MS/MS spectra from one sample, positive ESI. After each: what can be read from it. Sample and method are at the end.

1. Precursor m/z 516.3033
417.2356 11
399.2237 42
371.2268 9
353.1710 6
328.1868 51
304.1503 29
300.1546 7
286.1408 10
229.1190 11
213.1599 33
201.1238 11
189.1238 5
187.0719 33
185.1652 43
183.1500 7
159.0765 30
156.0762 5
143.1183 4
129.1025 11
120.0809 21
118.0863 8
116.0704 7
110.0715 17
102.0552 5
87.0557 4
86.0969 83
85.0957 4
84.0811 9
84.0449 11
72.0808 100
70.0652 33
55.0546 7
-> Likely formula C23H41N5O8 ([M+H]+, ion C23H42N5O8+). It comes off at 7.4 min. CE 30.
Peak assignments: 55.0546 = C4H7+ | 70.0652 = C4H8N+ | 72.0808 = C4H10N+ | 84.0449 = C4H6NO+ | 84.0811 = C5H10N+ | 86.0969 = C5H12N+ | 87.0557 = C3H7N2O+ | 102.0552 = C4H8NO2+ | 110.0715 = C5H8N3+ | 116.0704 = C5H10NO2+ | 118.0863 = C5H12NO2+ | 120.0809 = C8H10N+ | 129.1025 = C6H13N2O+ | 143.1183 = C7H15N2O+ | 156.0762 = C6H10N3O2+ | 159.0765 = C6H11N2O3+ | 183.1500 = C10H19N2O+ | 185.1652 = C10H21N2O+ | 187.0719 = C7H11N2O4+ | 189.1238 = C8H17N2O3+ | 201.1238 = C9H17N2O3+ | 213.1599 = C11H21N2O2+ | 229.1190 = C10H17N2O4+ | 286.1408 = C12H20N3O5+ | 300.1546 = C13H22N3O5+ | 304.1503 = C12H22N3O6+ | 328.1868 = C15H26N3O5+ | 353.1710 = C17H25N2O6+ | 399.2237 = C18H31N4O6+ | 417.2356 = C18H33N4O7+ (loss of C5H9NO)

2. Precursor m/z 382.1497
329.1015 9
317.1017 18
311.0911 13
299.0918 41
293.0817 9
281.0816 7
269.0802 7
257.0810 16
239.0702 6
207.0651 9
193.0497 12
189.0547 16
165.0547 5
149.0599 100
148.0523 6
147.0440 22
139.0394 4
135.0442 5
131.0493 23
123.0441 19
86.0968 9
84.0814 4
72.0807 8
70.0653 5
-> Likely formula C18H20O8 ([M+NH4]+, ion C18H24NO8+). It comes off at 7.4 min. CE 30.
Peak assignments: 123.0441 = C7H7O2+ | 131.0493 = C9H7O+ | 135.0442 = C8H7O2+ | 139.0394 = C7H7O3+ | 147.0440 = C9H7O2+ | 149.0599 = C9H9O2+ | 165.0547 = C9H9O3+ | 189.0547 = C11H9O3+ | 193.0497 = C10H9O4+ | 207.0651 = C11H11O4+ | 239.0702 = C15H11O3+ | 257.0810 = C15H13O4+ | 269.0802 = C16H13O4+ | 281.0816 = C17H13O4+ | 293.0817 = C18H13O4+ (loss of H11NO4) | 299.0918 = C17H15O5+ (loss of CH9NO3) | 311.0911 = C18H15O5+ (loss of H9NO3) | 317.1017 = C17H17O6+ (loss of CH7NO2) | 329.1015 = C18H17O6+ (loss of 2 H2O + NH3)

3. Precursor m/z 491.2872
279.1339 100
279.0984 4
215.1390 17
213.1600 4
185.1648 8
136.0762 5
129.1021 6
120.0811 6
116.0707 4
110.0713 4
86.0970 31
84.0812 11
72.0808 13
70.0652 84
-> Likely formula C25H38N4O6 ([M+H]+, ion C25H39N4O6+). It comes off at 7.4 min. CE 30.
Possible structures for C25H38N4O6 [M+H]+ (probability): CCC(C)C(N)C(=O)NC(C(=O)N1CCCC1C(=O)NC(Cc1ccc(O)cc1)C(=O)O)C(C)C (in silico): 8% | CCC(C)C(NC(=O)C(N)C(C)C)C(=O)N1CCCC1C(=O)NC(Cc1ccc(O)cc1)C(=O)O (in silico): 3% | not listed: 89%
Peak assignments: 70.0652 = C4H8N+ | 72.0808 = C4H10N+ | 84.0812 = C5H10N+ | 86.0970 = C5H12N+ | 110.0713 = C5H8N3+ | 116.0707 = C5H10NO2+ | 120.0811 = C8H10N+ | 129.1021 = C6H13N2O+ | 136.0762 = C8H10NO+ | 185.1648 = C10H21N2O+ | 213.1600 = C11H21N2O2+ | 215.1390 = C10H19N2O3+ | 279.0984 = C13H15N2O5+ | 279.1339 = C14H19N2O4+

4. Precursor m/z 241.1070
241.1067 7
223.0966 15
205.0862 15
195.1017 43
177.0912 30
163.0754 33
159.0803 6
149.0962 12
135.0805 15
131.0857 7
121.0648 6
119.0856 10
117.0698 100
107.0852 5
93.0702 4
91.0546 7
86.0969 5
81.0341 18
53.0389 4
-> Composition C12H17O5+; not identified further. It comes off at 7.4 min. CE 30.
Peak assignments: 53.0389 = C4H5+ | 81.0341 = C5H5O+ | 91.0546 = C7H7+ | 93.0702 = C7H9+ | 107.0852 = C8H11+ | 117.0698 = C9H9+ | 119.0856 = C9H11+ | 121.0648 = C8H9O+ | 131.0857 = C10H11+ | 135.0805 = C9H11O+ | 149.0962 = C10H13O+ (loss of C2H4O4) | 159.0803 = C11H11O+ (loss of CH6O4) | 163.0754 = C10H11O2+ (loss of C2H6O3) | 177.0912 = C11H13O2+ (loss of CH2O2 + H2O) | 195.1017 = C11H15O3+ (loss of CH2O2) | 205.0862 = C12H13O3+ (loss of 2 H2O) | 223.0966 = C12H15O4+ (loss of H2O) | 241.1067 = precursor

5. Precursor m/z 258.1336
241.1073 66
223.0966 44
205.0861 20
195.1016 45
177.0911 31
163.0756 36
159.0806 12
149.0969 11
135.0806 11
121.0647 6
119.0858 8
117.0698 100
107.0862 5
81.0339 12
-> Composition C12H20NO5+; not identified further. It comes off at 7.4 min. CE 30.
Peak assignments: 81.0339 = C5H5O+ | 107.0862 = C8H11+ | 117.0698 = C9H9+ | 119.0858 = C9H11+ | 121.0647 = C8H9O+ | 135.0806 = C9H11O+ | 149.0969 = C10H13O+ | 159.0806 = C11H11O+ (loss of CH9NO4) | 163.0756 = C10H11O2+ (loss of C2H9NO3) | 177.0911 = C11H13O2+ (loss of CH7NO3) | 195.1016 = C11H15O3+ (loss of CH5NO2) | 205.0861 = C12H13O3+ (loss of 2 H2O + NH3) | 223.0966 = C12H15O4+ (loss of H2O + NH3) | 241.1073 = C12H17O5+ (loss of NH3)

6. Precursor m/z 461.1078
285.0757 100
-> Composition C22H21O11+; not identified further. It comes off at 7.4 min. CE 30.
Peak assignments: 285.0757 = C16H13O5+

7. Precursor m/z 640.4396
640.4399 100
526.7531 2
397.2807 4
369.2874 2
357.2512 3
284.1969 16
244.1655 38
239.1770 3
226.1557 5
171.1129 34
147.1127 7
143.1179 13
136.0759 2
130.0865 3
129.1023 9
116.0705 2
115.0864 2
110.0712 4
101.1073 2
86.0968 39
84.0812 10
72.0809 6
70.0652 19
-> Likely formula C31H57N7O7 ([M+H]+, ion C31H58N7O7+). It comes off at 7.4 min. CE 30.
Peak assignments: 70.0652 = C4H8N+ | 72.0809 = C4H10N+ | 84.0812 = C5H10N+ | 86.0968 = C5H12N+ | 101.1073 = C5H13N2+ | 110.0712 = C5H8N3+ | 115.0864 = C5H11N2O+ | 116.0705 = C5H10NO2+ | 129.1023 = C6H13N2O+ | 130.0865 = C6H12NO2+ | 136.0759 = C8H10NO+ | 143.1179 = C7H15N2O+ | 147.1127 = C6H15N2O2+ | 171.1129 = C8H15N2O2+ | 226.1557 = C11H20N3O2+ | 244.1655 = C11H22N3O3+ | 284.1969 = C14H26N3O3+ | 397.2807 = C20H37N4O4+ | 640.4399 = precursor

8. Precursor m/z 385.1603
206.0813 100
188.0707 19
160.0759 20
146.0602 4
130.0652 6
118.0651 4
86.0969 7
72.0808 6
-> Likely formula C17H21NO8 ([M+NH4]+, ion C17H25N2O8+). It comes off at 7.5 min. CE 30.
Possible structures for C17H21NO8 [M+NH4]+ (probability): O=C(O)C(Cc1c[nH]c2ccccc12)OC1OC(CO)C(O)C(O)C1O (in silico): 12% | not listed: 88%
Peak assignments: 72.0808 = C4H10N+ | 86.0969 = C5H12N+ | 118.0651 = C8H8N+ | 130.0652 = C9H8N+ | 146.0602 = C9H8NO+ | 160.0759 = C10H10NO+ | 188.0707 = C11H10NO2+ | 206.0813 = C11H12NO3+

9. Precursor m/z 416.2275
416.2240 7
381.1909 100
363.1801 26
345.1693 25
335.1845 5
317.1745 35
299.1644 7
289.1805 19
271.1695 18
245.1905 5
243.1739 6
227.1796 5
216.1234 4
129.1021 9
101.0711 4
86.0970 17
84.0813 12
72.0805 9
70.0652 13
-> Composition C20H34NO8+; not identified further. It comes off at 7.5 min. CE 30.
Peak assignments: 216.1234 = C10H18NO4+ | 227.1796 = C17H23+ | 243.1739 = C17H23O+ | 245.1905 = C17H25O+ | 271.1695 = C18H23O2+ | 289.1805 = C18H25O3+ | 299.1644 = C19H23O3+ | 317.1745 = C19H25O4+ (loss of CH9NO4) | 335.1845 = C19H27O5+ (loss of CH7NO3) | 345.1693 = C20H25O5+ (loss of H9NO3) | 363.1801 = C20H27O6+ (loss of 2 H2O + NH3) | 381.1909 = C20H29O7+ (loss of H2O + NH3) | 416.2240 = precursor

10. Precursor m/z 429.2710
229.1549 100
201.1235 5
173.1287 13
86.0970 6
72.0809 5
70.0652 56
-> Likely formula C20H36N4O6 ([M+H]+, ion C20H37N4O6+). It comes off at 7.5 min. CE 30.
Possible structures for C20H36N4O6 [M+H]+ (probability): CCC(C)C(NC(=O)C1CCCN1C(=O)C(NC(=O)C(N)C(C)O)C(C)C)C(=O)O (in silico): 9% | CC(C)CC(NC(=O)C1CCCN1C(=O)C(NC(=O)C(N)C(C)O)C(C)C)C(=O)O (in silico): 3% | not listed: 88%
Peak assignments: 70.0652 = C4H8N+ | 72.0809 = C4H10N+ | 86.0970 = C5H12N+ | 173.1287 = C8H17N2O2+ | 201.1235 = C9H17N2O3+ | 229.1549 = C11H21N2O3+

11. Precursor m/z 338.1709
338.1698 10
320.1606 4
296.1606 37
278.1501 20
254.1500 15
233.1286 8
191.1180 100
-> Composition C16H24N3O5+; not identified further. Likely class: Carboxylic acids and derivatives. It comes off at 7.5 min. CE 30.
Peak assignments: 191.1180 = C11H15N2O+ | 233.1286 = C13H17N2O2+ | 254.1500 = C12H20N3O3+ (loss of C4H4O2) | 278.1501 = C14H20N3O3+ (loss of C2H4O2) | 296.1606 = C14H22N3O4+ (loss of C2H2O) | 320.1606 = C16H22N3O4+ (loss of H2O) | 338.1698 = precursor

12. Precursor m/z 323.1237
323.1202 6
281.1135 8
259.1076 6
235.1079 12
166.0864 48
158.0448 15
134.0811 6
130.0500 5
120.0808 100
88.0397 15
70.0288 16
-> Likely formula C15H18N2O6 ([M+H]+, ion C15H19N2O6+). It comes off at 7.5 min. CE 30.
Possible structures for C15H18N2O6 [M+H]+ (probability): CC(=O)NC(CC(=O)O)C(=O)NC(Cc1ccccc1)C(=O)O (in silico): 21% | not listed: 79%
Peak assignments: 70.0288 = C3H4NO+ | 88.0397 = C3H6NO2+ | 120.0808 = C8H10N+ | 130.0500 = C5H8NO3+ | 134.0811 = C5H12NO3+ | 158.0448 = C6H8NO4+ | 166.0864 = C9H12NO2+ | 235.1079 = C12H15N2O3+ (loss of C3H4O3) | 259.1076 = C14H15N2O3+ (loss of CH2O2 + H2O) | 281.1135 = C13H17N2O5+ (loss of C2H2O) | 323.1202 = precursor

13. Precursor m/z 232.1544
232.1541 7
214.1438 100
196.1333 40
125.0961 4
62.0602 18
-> Composition C11H22NO4+; not identified further. Likely class: Hydroxy acids and derivatives. It comes off at 7.5 min. CE 30.
Peak assignments: 62.0602 = C2H8NO+ | 125.0961 = C8H13O+ | 196.1333 = C11H18NO2+ (loss of 2 H2O) | 214.1438 = C11H20NO3+ (loss of H2O) | 232.1541 = precursor

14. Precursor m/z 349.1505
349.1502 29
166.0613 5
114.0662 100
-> Tentative composition C16H21N4O5+. It comes off at 7.5 min. CE 30.
Peak assignments: 114.0662 = C4H8N3O+ | 166.0613 = C7H8N3O2+ | 349.1502 = precursor

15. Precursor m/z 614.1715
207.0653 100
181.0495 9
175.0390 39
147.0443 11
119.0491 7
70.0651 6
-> Composition C26H32NO16+; not identified further. It comes off at 7.5 min. CE 30.
Peak assignments: 119.0491 = C8H7O+ | 147.0443 = C9H7O2+ | 175.0390 = C10H7O3+ | 181.0495 = C9H9O4+ | 207.0653 = C11H11O4+

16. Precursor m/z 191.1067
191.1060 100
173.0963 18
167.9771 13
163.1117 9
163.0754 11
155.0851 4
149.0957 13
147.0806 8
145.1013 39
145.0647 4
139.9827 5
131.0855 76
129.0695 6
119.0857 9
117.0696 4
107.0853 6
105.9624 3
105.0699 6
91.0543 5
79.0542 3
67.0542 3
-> Composition C12H15O2+; not identified further. May be an in-source fragment. It comes off at 7.5 min. CE 30.
Peak assignments: 67.0542 = C5H7+ | 79.0542 = C6H7+ | 91.0543 = C7H7+ | 105.0699 = C8H9+ (loss of C4H6O2) | 107.0853 = C8H11+ (loss of C4H4O2) | 117.0696 = C9H9+ (loss of C3H6O2) | 119.0857 = C9H11+ (loss of C3H4O2) | 129.0695 = C10H9+ (loss of C2H6O2) | 131.0855 = C10H11+ (loss of C2H4O2) | 145.0647 = C10H9O+ (loss of C2H6O) | 145.1013 = C11H13+ (loss of CH2O2) | 147.0806 = C10H11O+ (loss of C2H4O) | 149.0957 = C10H13O+ (loss of C2H2O) | 155.0851 = C12H11+ (loss of 2 H2O) | 163.0754 = C10H11O2+ (loss of C2H4) | 163.1117 = C11H15O+ (loss of CO) | 173.0963 = C12H13O+ (loss of H2O) | 191.1060 = precursor

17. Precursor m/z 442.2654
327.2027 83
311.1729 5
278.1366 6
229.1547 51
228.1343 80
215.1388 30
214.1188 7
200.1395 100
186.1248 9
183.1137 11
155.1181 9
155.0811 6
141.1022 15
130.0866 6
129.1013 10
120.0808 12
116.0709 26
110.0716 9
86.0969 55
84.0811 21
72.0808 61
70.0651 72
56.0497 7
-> Likely formula C20H35N5O6 ([M+H]+, ion C20H36N5O6+). It comes off at 7.5 min. CE 30.
Peak assignments: 56.0497 = C3H6N+ | 70.0651 = C4H8N+ | 72.0808 = C4H10N+ | 84.0811 = C5H10N+ | 86.0969 = C5H12N+ | 110.0716 = C5H8N3+ | 116.0709 = C5H10NO2+ | 120.0808 = C8H10N+ | 130.0866 = C6H12NO2+ | 141.1022 = C7H13N2O+ | 155.0811 = C7H11N2O2+ | 155.1181 = C8H15N2O+ | 183.1137 = C9H15N2O2+ | 200.1395 = C9H18N3O2+ | 214.1188 = C9H16N3O3+ | 215.1388 = C10H19N2O3+ | 228.1343 = C10H18N3O3+ | 229.1547 = C11H21N2O3+ | 327.2027 = C15H27N4O4+

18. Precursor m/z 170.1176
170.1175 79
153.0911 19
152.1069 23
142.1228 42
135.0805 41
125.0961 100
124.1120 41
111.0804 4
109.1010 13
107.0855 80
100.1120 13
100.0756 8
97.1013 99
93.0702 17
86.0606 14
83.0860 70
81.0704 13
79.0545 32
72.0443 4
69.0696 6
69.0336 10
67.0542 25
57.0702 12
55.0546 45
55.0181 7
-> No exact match. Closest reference: Azelaic acid, O=C(O)CCCCCCCC(=O)O ([M+H-H2O]+ 171.1016), shifted by -0.9840 (+HN -O). Ion formula C9H16NO2+. The formula is firmer than the structure. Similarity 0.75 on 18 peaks. It comes off at 7.5 min. CE 30.
Peak assignments: 55.0181 = C3H3O+ | 55.0546 = C4H7+ | 67.0542 = C5H7+ | 69.0336 = C4H5O+ | 69.0696 = C5H9+ | 72.0443 = C3H6NO+ (loss of C6H10O) | 79.0545 = C6H7+ (loss of C3H9NO2) | 81.0704 = C6H9+ (loss of C3H7NO2) | 83.0860 = C6H11+ (loss of C3H5NO2) | 86.0606 = C4H8NO+ (loss of C5H8O) | 93.0702 = C7H9+ (loss of C2H7NO2) | 97.1013 = C7H13+ (loss of C2H3NO2) | 100.1120 = C6H14N+ (loss of C3H2O2) | 107.0855 = C8H11+ (loss of CH5NO2) | 111.0804 = C7H11O+ (loss of C2H5NO) | 124.1120 = C8H14N+ (loss of CH2O2) | 125.0961 = C8H13O+ (loss of CH3NO) | 135.0805 = C9H11O+ (loss of H2O + NH3) | 170.1175 = precursor

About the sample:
MS platform: Thermo Q Exactive Orbitrap
This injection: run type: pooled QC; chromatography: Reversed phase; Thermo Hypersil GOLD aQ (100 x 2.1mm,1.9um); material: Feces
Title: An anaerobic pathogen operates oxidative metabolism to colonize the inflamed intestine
